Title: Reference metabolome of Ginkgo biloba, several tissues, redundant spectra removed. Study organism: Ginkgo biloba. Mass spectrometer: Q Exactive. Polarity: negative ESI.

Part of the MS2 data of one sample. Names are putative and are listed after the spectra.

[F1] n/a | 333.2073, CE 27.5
108.0204:19 121.0283:29 122.0361:13 235.1337:4 288.2094:21[C19H28O2-•] 289.2174:100[C19H29O2- (loss of CO2)] 290.2207:4 333.2070:86[C20H29O4- precursor]
[F2] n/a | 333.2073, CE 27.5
106.0410:8 119.0489:4 121.0282:6 289.2174:100[C19H29O2- (loss of CO2)] 290.2209:8 333.2073:71[C20H29O4- precursor]
[F3] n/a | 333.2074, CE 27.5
106.0410:5 107.0490:3 119.0489:9 121.0283:5 231.1751:7[C16H23O-] 259.2068:11[C18H27O- (loss of C2H2O3)] 271.2071:5[C19H27O- (loss of CH2O3)] 287.2018:26[C19H27O2- (loss of CH2O2)] 289.2175:79[C19H29O2- (loss of CO2)] 290.2211:4 333.2074:100[C20H29O4- precursor]
[F4] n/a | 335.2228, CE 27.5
106.0410:3 121.0282:3 191.1433:7 219.1387:8[C14H19O2-] 273.2222:4[C19H29O- (loss of CH2O3)] 289.2175:42[C19H29O2- (loss of CH2O2)] 291.2332:80[C19H31O2- (loss of CO2)] 292.2365:5 335.2230:100[C20H31O4- precursor]
[F5] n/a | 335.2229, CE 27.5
108.0202:4 121.0284:3 122.0361:32 290.2252:4 291.2332:100[C19H31O2- (loss of CO2)] 292.2368:6 335.2231:93[C20H31O4- precursor]
[F6] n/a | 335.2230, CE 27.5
108.0203:25 121.0282:23 122.0364:8 290.2254:34[C19H30O2-•] 291.2332:100[C19H31O2- (loss of CO2)] 292.2356:4 335.2231:77[C20H31O4- precursor]
[F7] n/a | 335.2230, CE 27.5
59.0124:10 71.0124:4 73.0280:5 83.0489:6 93.0331:11 111.0802:39 127.0751:4 173.0445:23 179.1436:6[C12H19O-] 195.1386:5[C12H19O2-] 223.1336:100[C13H19O3-] 224.1373:5 225.1495:5[C13H21O3-] 231.1752:25[C16H23O-] 237.1495:17[C14H21O3- (loss of C6H10O)] 253.1447:4[C14H21O4- (loss of C6H10)] 259.1701:10[C17H23O2- (loss of C3H8O2)] 265.0487:4 289.2176:11[C19H29O2- (loss of CH2O2)] 303.1590:9 317.2128:23[C20H29O3- (loss of H2O)] 335.2230:60[C20H31O4- precursor]
[F8] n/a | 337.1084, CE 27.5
207.0809:5[C15H11O-] 223.0764:4 234.0680:4 235.0761:12[C16H11O2-] 250.0642:6 251.0715:12[C16H11O3- (loss of C4H6O2)] 263.0716:6[C17H11O3- (loss of C3H6O2)] 266.0953:6 278.0587:9 279.0664:85[C17H11O4- (loss of C3H6O)] 291.0664:35[C18H11O4- (loss of C2H6O)] 292.0730:10 294.0892:8 305.0818:5[C19H13O4- (loss of CH4O)] 306.0899:28[C19H14O4-•] 307.0617:100[C18H11O5- (loss of C2H6)] 307.0950:7 308.0650:6 321.0776:11[C19H13O5- (loss of CH4)] 322.0847:57[C19H14O5-•] 323.0881:4 337.1095:51[C20H17O5- precursor]
[F9] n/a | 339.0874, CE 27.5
93.0331:6 119.0489:5 121.0282:4 147.0441:9 163.0391:4 175.0391:17 176.0470:4 187.0392:3 223.0764:3[C15H11O2-] 239.0713:3[C15H11O3-] 251.0710:5[C16H11O3- (loss of C3H4O3)] 252.0790:7[C16H12O3-•] 253.0866:5[C16H13O3- (loss of C3H2O3)] 267.0664:10[C16H11O4- (loss of C3H4O2)] 279.0659:4[C17H11O4- (loss of C2H4O2)] 280.0741:10[C17H12O4-•] 281.0819:19[C17H13O4- (loss of C2H2O2)] 295.0610:8[C17H11O5- (loss of C2H4O)] 296.0693:5[C17H12O5-•] 308.0691:19[C18H12O5-•] 309.0769:34[C18H13O5- (loss of CH2O)] 339.0874:100[C19H15O6- precursor]
[F10] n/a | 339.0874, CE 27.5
59.0125:5 93.0332:41 143.0490:13 207.0809:3 219.0809:15[C16H11O-] 233.0606:3 235.0762:54[C16H11O2-] 236.0839:75[C16H12O2-•] 237.0917:91[C16H13O2-] 238.0954:5 251.0720:5[C16H11O3- (loss of C3H4O3)] 264.0794:3 265.0870:86[C17H13O3- (loss of C2H2O3)] 266.0907:5 309.0769:29[C18H13O5- (loss of CH2O)] 324.0639:17[C18H12O6-•] 339.0874:100[C19H15O6- precursor]
[F11] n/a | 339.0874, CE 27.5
59.0125:5 93.0332:41 143.0490:13 207.0809:3 219.0809:15[C16H11O-] 233.0606:3 235.0762:54[C16H11O2-] 236.0839:75[C16H12O2-•] 237.0917:91[C16H13O2-] 238.0954:5 251.0720:5[C16H11O3- (loss of C3H4O3)] 264.0794:3 265.0870:86[C17H13O3- (loss of C2H2O3)] 266.0907:5 309.0769:29[C18H13O5- (loss of CH2O)] 324.0639:17[C18H12O6-•] 339.0874:100[C19H15O6- precursor]
[F12] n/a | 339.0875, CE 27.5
59.0124:3 195.0442:4 209.0603:4 224.0475:4 237.0551:5[C15H9O3-] 238.0631:14[C15H10O3-•] 266.0585:97[C16H10O4-•] 267.0625:5 281.0819:16[C17H13O4- (loss of C2H2O2)] 294.0536:35[C17H10O5-•] 295.0580:4 309.0770:100[C18H13O5- (loss of CH2O)] 310.0804:6 324.0654:4 339.0874:82[C19H15O6- precursor]
[F13] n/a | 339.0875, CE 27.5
93.0331:54 143.0491:4 159.0439:5 171.0441:10 223.0765:4[C15H11O2-] 235.0760:6[C16H11O2-] 245.0453:18[C13H9O5- (loss of C6H6O)] 251.0713:15[C16H11O3- (loss of C3H4O3)] 252.0791:100[C16H12O3-•] 253.0819:5 267.1028:27[C17H15O3- (loss of C2O3)] 293.0824:4 295.0964:4 296.0691:11[C17H12O5-•] 311.0927:65[C18H15O5- (loss of CO)] 312.0960:4 339.0826:21
[F14] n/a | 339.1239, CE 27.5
59.0124:10 145.0285:4 235.0754:6 253.0865:5[C16H13O3- (loss of C4H6O2)] 263.0714:17[C17H11O3- (loss of C3H8O2)] 281.0820:28[C17H13O4- (loss of C3H6O)] 291.0669:6[C18H11O4- (loss of C2H8O)] 293.0820:8[C18H13O4- (loss of C2H6O)] 296.1058:4 307.0984:3 308.1058:7 309.0772:100[C18H13O5- (loss of C2H6)] 309.1099:4 310.0802:4 323.0926:18[C19H15O5- (loss of CH4)] 324.1003:65[C19H16O5-•] 339.1239:59[C20H19O5- precursor]
[F15] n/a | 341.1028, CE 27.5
59.0124:7 93.0332:12 119.0488:5 121.0282:8 131.0490:6 147.0441:12 149.0597:5 158.0361:10 159.0442:11 241.0509:5[C14H9O4-] 253.0868:9[C16H13O3- (loss of C3H4O3)] 263.0715:5[C17H11O3- (loss of C2H6O3)] 264.0793:8[C17H12O3-•] 265.0869:10[C17H13O3- (loss of C2H4O3)] 267.0668:5[C16H11O4- (loss of C3H6O2)] 281.0818:15[C17H13O4- (loss of C2H4O2)] 282.0894:6[C17H14O4-•] 293.0819:11[C18H13O4- (loss of CH4O2)] 297.0770:6[C17H13O5- (loss of C2H4O)] 310.0848:8[C18H14O5-•] 311.0927:55[C18H15O5- (loss of CH2O)] 341.1032:100[C19H17O6- precursor]
[F16] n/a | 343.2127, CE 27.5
59.0124:2 97.0645:1 123.0803:6 125.0959:9 127.1115:1 137.0960:8 139.1118:5 171.1018:8 183.1017:1 187.0964:1 199.0973:3[C10H15O4-] 235.2064:3[C16H27O-] 263.2018:7[C17H27O2- (loss of CH4O4)] 271.1711:1[C18H23O2- (loss of H8O4)] 279.1964:2[C17H27O3- (loss of CH2O2 + H2O)] 281.2131:1[C17H29O3- (loss of CH2O3)] 289.1813:4[C18H25O3- (loss of 3 H2O)] 297.2075:4[C17H29O4- (loss of CH2O2)] 307.1917:15[C18H27O4- (loss of 2 H2O)] 308.1948:1 325.2023:7[C18H29O5- (loss of H2O)] 343.2128:100[C18H31O6- precursor]
[F17] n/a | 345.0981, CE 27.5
121.0282:52 122.0361:26 165.0183:50 166.0261:22 180.0421:28[C9H8O4-•] 194.0214:16[C9H6O5-•] 209.0447:55 212.0317:36 213.0551:26[C13H9O3-] 221.0451:25[C11H9O5-] 225.0553:26[C14H9O3-] 241.0503:70[C14H9O4-] 242.0572:14 253.0507:24[C15H9O4- (loss of C3H8O3)] 256.0740:23[C15H12O4-•] 297.0408:25[C16H9O6- (loss of C2H8O)] 300.0639:30[C16H12O6-•] 301.0715:14[C16H13O6- (loss of C2H4O)] 312.0641:28[C17H12O6-•] 315.0876:98[C17H15O6- (loss of CH2O)] 327.0874:56[C18H15O6- (loss of H2O)] 345.0980:100[C18H17O7- precursor]
[F18] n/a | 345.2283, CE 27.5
59.0118:6 99.0802:8 106.0412:4 119.0490:8 121.0283:5 123.0439:3 129.0909:5 133.0647:4 141.1272:4 169.1228:4 171.1381:12 183.1388:4 185.1541:6[C11H21O2-] 251.2018:11[C16H27O2- (loss of C2H6O4)] 269.2120:5[C16H29O3- (loss of C2H4O3)] 271.2281:50[C16H31O3- (loss of C2H2O3)] 273.2437:100[C16H33O3- (loss of C2O3)] 274.2477:7 301.2538:81 302.2576:5 315.0152:4 317.2331:4
[F19] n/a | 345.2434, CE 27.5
106.0409:5 119.0490:12 121.0282:8 133.0645:5 301.2538:100[C21H33O- (loss of CO2)] 302.2570:6 345.2437:82[C22H33O3- precursor]
[F20] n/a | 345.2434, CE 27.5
106.0410:8 119.0489:12 121.0281:6 133.0647:5 301.2537:100[C21H33O- (loss of CO2)] 302.2570:7 345.2437:77[C22H33O3- precursor]
[F21] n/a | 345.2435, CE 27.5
106.0410:11 119.0489:19 121.0282:11 133.0646:7 301.2537:100[C21H33O- (loss of CO2)] 302.2570:7 345.2437:56[C22H33O3- precursor]
[F22] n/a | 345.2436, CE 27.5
106.0409:6 119.0489:12 121.0281:8 133.0645:6 301.2538:100[C21H33O- (loss of CO2)] 302.2573:6 345.2439:71[C22H33O3- precursor]
[F23] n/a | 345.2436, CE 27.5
106.0410:8 119.0490:10 121.0283:5 133.0647:5 301.2538:100[C21H33O- (loss of CO2)] 302.2573:6 345.2437:73[C22H33O3- precursor]
[F24] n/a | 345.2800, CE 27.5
106.0409:4 119.0489:10 121.0282:6 133.0645:2 231.1753:6[C16H23O-] 259.2068:39[C18H27O- (loss of C5H10O)] 260.2102:2 275.2020:12[C18H27O2- (loss of C5H10)] 301.2540:8[C21H33O- (loss of C2H4O)] 327.2696:49[C23H35O- (loss of H2O)] 328.2729:3 343.2636:3 345.2801:100[C23H37O2- precursor]
[F25] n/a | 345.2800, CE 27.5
106.0409:4 119.0489:10 121.0282:6 133.0645:2 231.1753:6[C16H23O-] 259.2068:39[C18H27O- (loss of C5H10O)] 260.2102:2 275.2020:12[C18H27O2- (loss of C5H10)] 301.2540:8[C21H33O- (loss of C2H4O)] 327.2696:49[C23H35O- (loss of H2O)] 328.2729:3 343.2636:3 345.2801:100[C23H37O2- precursor]

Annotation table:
F1 (333.2073): Composition C20H29O4-; not identified further.
F2 (333.2073): Composition C20H29O4-; not identified further.
F3 (333.2074): Composition C20H29O4-; not identified further.
F4 (335.2228): Composition C20H31O4-; not identified further.
F5 (335.2229): Composition C20H31O4-; not identified further.
F6 (335.2230): Composition C20H31O4-; not identified further.
F7 (335.2230): Composition C20H31O4-; not identified further.
F8 (337.1084): Ion C20H17O5-, likely [M-H]- of C20H18O5; structure open.
F9 (339.0874): Composition C19H15O6-; not identified further.
F10 (339.0874): Composition C19H15O6-; not identified further.
F11 (339.0874): Composition C19H15O6-; not identified further.
F12 (339.0875): Composition C19H15O6-; not identified further.
F13 (339.0875): Composition C19H15O6-; not identified further.
F14 (339.1239): Ion C20H19O5-, likely [M-H]- of C20H20O5; structure open.
F15 (341.1028): Composition C19H17O6-; not identified further.
F16 (343.2127): Composition C18H31O6-; not identified further.
F17 (345.0981): Composition C18H17O7-; not identified further. Likely class: 2-arylbenzofuran flavonoids.
F18 (345.2283): Composition C18H33O6-; not identified further.
F19 (345.2434): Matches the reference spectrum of Ginkgolic acid. Formula C22H34O3, ion [M-H]-, structure CCCCCCC=CCCCCCCCc1cccc(O)c1C(=O)O. Chain isomers are possible.
F20 (345.2434): Ginkgolic acid, C22H34O3, [M-H]-, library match (level 2). SMILES C(C)CCCCC=CCCCCCCCc1cccc(O)c1C(=O)O Chain isomers are possible.
F21 (345.2435): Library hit: Ginkgolic acid; C22H34O3; [M-H]-; CCCCCCC=CCCCCCCCc1cccc(O)c1C(=O)O. Chain, branch and double-bond positions are not determined.
F22 (345.2436): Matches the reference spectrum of Ginkgolic acid. Formula C22H34O3, ion [M-H]-, structure C(C)CCCCC=CCCCCCCCc1cccc(O)c1C(=O)O. Branching and double-bond position are not determined by this spectrum.
F23 (345.2436): Neutral formula C22H34O3 ([M-H]-); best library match Ginkgolic acid, SMILES CCCCCCC=CCCCCCCCc1cccc(O)c1C(=O)O. Chain isomers are possible.
F24 (345.2800): Ion C23H37O2-, likely [M-H]- of C23H38O2; structure open.
Structure candidates for C23H38O2 [M-H]-, most likely first: CCCCC1OC1CCCCCCCCCCCc1cccc(O)c1 (in silico), p=12% | something else, p=88%
F25 (345.2800): Ion C23H37O2-, likely [M-H]- of C23H38O2; structure open.
Structure candidates for C23H38O2 [M-H]-, most likely first: CCCCC1OC1CCCCCCCCCCCc1cccc(O)c1 (in silico), p=12% | something else, p=88%
